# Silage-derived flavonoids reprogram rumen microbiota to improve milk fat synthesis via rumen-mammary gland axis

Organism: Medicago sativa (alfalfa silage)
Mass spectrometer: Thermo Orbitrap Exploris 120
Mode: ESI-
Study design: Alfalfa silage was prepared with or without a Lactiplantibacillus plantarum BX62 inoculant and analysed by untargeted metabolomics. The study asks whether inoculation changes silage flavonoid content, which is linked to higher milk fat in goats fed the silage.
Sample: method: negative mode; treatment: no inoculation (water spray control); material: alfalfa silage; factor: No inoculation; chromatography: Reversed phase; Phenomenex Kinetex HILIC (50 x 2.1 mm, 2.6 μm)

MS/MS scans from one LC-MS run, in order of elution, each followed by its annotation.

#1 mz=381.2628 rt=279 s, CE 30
199.1330 : 999 <C11H19O3- (loss of C11H18O2)>, 181.1226 : 507 <C11H17O2->, 295.1899 : 81 <C17H27O4- (loss of C5H10O)>, 363.2520 : 77 <C22H35O4- (loss of H2O)>, 200.1364 : 62, 197.1173 : 60 <C11H17O3- (loss of C11H20O2)>, 381.2631 : 54 <C22H37O5- (precursor)>, 165.1277 : 34, 277.1800 : 28, 182.1259 : 28, 153.1278 : 22, 279.1951 : 21, 335.3299 : 19, 61.9881 : 13, 179.1065 : 13, 364.2551 : 11, 89.0242 : 10
The ion is C22H37O5-.

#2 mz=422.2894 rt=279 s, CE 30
130.0867 : 999 <C6H12NO2->, 422.2904 : 283 <C24H40NO5- (precursor)>, 404.2790 : 136 <C24H38NO4- (loss of H2O)>, 211.1329 : 127 <C12H19O3->, 183.1383 : 103 <C11H19O2->, 213.1481 : 60 <C12H21O3->, 89.0238 : 36, 229.1437 : 34, 131.0905 : 34, 165.1277 : 31, 376.2450 : 30, 167.1439 : 30, 405.2802 : 27, 71.0499 : 24, 212.1324 : 21, 255.2318 : 19, 195.1378 : 19, 128.1073 : 18, 125.0968 : 16, 121.1015 : 16, 293.2106 : 14, 59.0136 : 14
Likely formula C24H41NO5 ([M-H]-, ion C24H40NO5-).

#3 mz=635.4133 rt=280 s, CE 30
635.4135 : 999 <C36H59O9- (precursor)>, 171.1019 : 196 <C9H15O3->, 209.1173 : 188 <C12H17O3->, 85.0292 : 130 <C4H5O2->, 327.2160 : 118 <C18H31O5->, 75.0084 : 117 <C2H3O3->, 113.0240 : 109 <C5H5O3->, 574.4819 : 98, 211.1330 : 87 <C12H19O3->, 307.1895 : 79 <C18H27O4->, 249.1485 : 72 <C15H21O3->, 575.4849 : 68, 291.1960 : 55 <C18H27O3->, 197.1172 : 52 <C11H17O3->, 325.2009 : 49 <C18H29O5->, 289.1797 : 47 <C18H25O3->, 309.2070 : 40, 617.4064 : 38, 332.2565 : 38, 277.2139 : 37, 185.1171 : 36 <C10H17O3->, 343.2106 : 34 <C18H31O6->
Best ion formula, uncertain: C36H59O9-.

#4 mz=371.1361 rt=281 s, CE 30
371.1361 : 999 <C14H27O9S- (precursor)>, 96.9597 : 91 <HO4S->, 241.0011 : 6 <C6H9O8S- (loss of C8H18O)>
Likely formula C14H28O9S ([M-H]-, ion C14H27O9S-).

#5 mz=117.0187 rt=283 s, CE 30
73.0292 : 999 <C3H5O2- (loss of CO2)>, 117.0188 : 599 <C4H5O4- (precursor)>, 99.9254 : 260, 99.0084 : 114 <C4H3O3- (loss of H2O)>
Likely formula C4H6O4 ([M-H]-, ion C4H5O4-).
Candidates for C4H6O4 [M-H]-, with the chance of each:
- Succinic acid, O=C(O)CCC(=O)O, p=38%
- not listed, p=62%

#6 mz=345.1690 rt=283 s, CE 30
345.1690 : 999 <C20H25O5- (precursor)>, 327.1586 : 148 <C20H23O4- (loss of H2O)>, 301.1795 : 122 <C19H25O3- (loss of CO2)>, 285.0027 : 110, 135.0446 : 33 <C8H7O2->, 328.1624 : 19, 302.1827 : 16, 283.1683 : 15 <C19H23O2- (loss of CH2O3)>, 286.0060 : 14, 241.0134 : 14, 180.0426 : 7, 330.0373 : 6
Likely formula C20H26O5 ([M-H]-, ion C20H25O5-).

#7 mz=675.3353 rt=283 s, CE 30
675.3351 : 999 <C36H51O12- (precursor)>, 193.0345 : 508 <C6H9O7->, 113.0240 : 246 <C5H5O3->, 72.9928 : 163 <C2HO3->, 103.0032 : 135 <C3H3O4->, 131.0344 : 117 <C5H7O4->, 89.0240 : 95 <C3H5O3->, 101.0240 : 76 <C4H5O3->, 85.0291 : 75 <C4H5O2->, 71.0135 : 48 <C3H3O2->, 75.0387 : 47, 153.0189 : 46 <C7H5O4->, 133.0140 : 39 <C4H5O5->, 73.0291 : 39 <C3H5O2->, 157.0134 : 34 <C6H5O5->, 175.0237 : 31 <C6H7O6->, 471.3439 : 27, 455.3147 : 27 <C29H43O4->, 163.0244 : 25 <C5H7O6->, 210.9913 : 22, 499.3010 : 22, 255.2318 : 19
Likely formula C36H52O12 ([M-H]-, ion C36H51O12-).

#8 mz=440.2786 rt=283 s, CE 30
440.2787 : 999 <C27H38NO4- (precursor)>, 164.0710 : 624 <C9H10NO2->, 147.0445 : 135 <C9H7O2->, 91.0549 : 130 <C7H7->, 422.2685 : 59 <C27H36NO3- (loss of H2O)>, 58.0296 : 48 <C2H4NO->, 165.0743 : 43, 338.2468 : 17, 231.2103 : 16, 378.2795 : 15, 145.0291 : 13, 382.2376 : 11, 159.8934 : 11, 165.0549 : 10, 423.2726 : 10, 191.1798 : 9, 71.0498 : 9, 72.0087 : 9, 274.2168 : 7, 286.2162 : 7, 148.0477 : 6, 160.8922 : 6
Likely formula C27H39NO4 ([M-H]-, ion C27H38NO4-).

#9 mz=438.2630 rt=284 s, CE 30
438.2625 : 999 <C27H36NO4- (precursor)>, 164.0710 : 862 <C9H10NO2->, 147.0446 : 175 <C9H7O2->, 145.0289 : 138 <C9H5O2->, 91.0549 : 124 <C7H7->, 394.2723 : 71, 71.0499 : 70 <C4H7O->, 255.2312 : 57, 165.0746 : 51, 163.0394 : 41 <C9H7O3->, 118.0658 : 41 <C8H8N->, 58.0296 : 31, 97.0657 : 24, 59.0136 : 24, 394.0644 : 21, 338.2477 : 21, 158.8929 : 21, 96.9596 : 19, 156.8943 : 18, 402.2831 : 16, 241.1425 : 16, 290.2113 : 15
The ion is C27H36NO4-. Class: Carboxylic acids and derivatives.

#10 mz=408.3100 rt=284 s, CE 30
130.0868 : 999 <C6H12NO2->, 408.3102 : 780 <C24H42NO4- (precursor)>, 131.0904 : 109, 254.2115 : 81 <C15H28NO2- (loss of C9H14O2)>, 152.9953 : 68, 88.0400 : 43 <C3H6NO2->, 295.2265 : 38, 184.1335 : 35, 78.9588 : 30, 89.0240 : 29, 366.2634 : 29, 255.2133 : 25, 115.0032 : 25, 116.0712 : 22, 277.2165 : 19, 226.2170 : 18, 71.0136 : 17, 213.1490 : 16, 185.1175 : 12
Likely formula C24H43NO4 ([M-H]-, ion C24H42NO4-). Class: Carboxylic acids and derivatives.

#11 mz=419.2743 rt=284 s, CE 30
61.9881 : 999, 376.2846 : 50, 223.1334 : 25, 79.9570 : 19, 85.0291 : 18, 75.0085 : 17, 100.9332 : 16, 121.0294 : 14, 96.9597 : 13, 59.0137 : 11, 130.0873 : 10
The ion is best explained as C20H39N2O7-.

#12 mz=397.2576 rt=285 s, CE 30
297.2423 : 999 <C18H33O3- (loss of C4H4O3)>, 99.0084 : 767 <C4H3O3->, 96.9597 : 593, 98.9557 : 369, 397.2527 : 248, 117.0189 : 155 <C4H5O4->, 74.0245 : 127, 298.2454 : 113, 258.9940 : 112, 352.2473 : 99, 256.9958 : 78, 98.9639 : 70, 283.1895 : 70 <C16H27O4- (loss of C6H10O2)>, 257.9996 : 67, 185.1176 : 58 <C10H17O3->, 241.1801 : 41 <C14H25O3- (loss of C8H12O3)>, 116.9279 : 41, 169.1221 : 40 <C10H17O2->, 211.1335 : 37, 354.2644 : 35, 55.0188 : 34, 353.2519 : 30
The ion is C22H37O6-.
